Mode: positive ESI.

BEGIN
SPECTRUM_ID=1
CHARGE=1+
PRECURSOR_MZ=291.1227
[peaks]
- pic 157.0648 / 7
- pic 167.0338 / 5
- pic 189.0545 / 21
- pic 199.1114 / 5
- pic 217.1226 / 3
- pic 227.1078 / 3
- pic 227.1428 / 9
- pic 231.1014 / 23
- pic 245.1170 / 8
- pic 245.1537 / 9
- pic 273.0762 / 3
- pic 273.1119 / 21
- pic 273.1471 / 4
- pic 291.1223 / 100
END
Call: Composition C16H19O5+; not identified further. Confidence 1.00. tR 217 s.
Structure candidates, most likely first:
11-Hydroxycurvularin, CC1CCCC(O)CC(=O)c2c(O)cc(O)cc2CC(=O)O1 as [M+H-H2O]+, p=0.05
Cornexistin, CC=C1CC2=C(C(=O)OC2=O)C(CCC)C(O)C(=O)CC1O as [M+H-H2O]+, p=0.05
resorcylide, CC1CCCC=CC(=O)Cc2cc(O)cc(O)c2C(=O)O1 as [M+H]+, p=0.05
CC1CCCC2CC(=O)c3c(cc(O)cc3O2)CC(=O)O1 as [M+H]+, p=0.04
other, p=0.81
Fragment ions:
157.0648 C11H9O+
167.0338 C8H7O4+
189.0545 C11H9O3+
199.1114 C14H15O+
217.1226 C14H17O2+
231.1014 C14H15O3+
245.1170 C15H17O3+
273.1119 C16H17O4+
291.1223 precursor

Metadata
Source given for the study: environmental samples
MS platform: Q Exactive
Method: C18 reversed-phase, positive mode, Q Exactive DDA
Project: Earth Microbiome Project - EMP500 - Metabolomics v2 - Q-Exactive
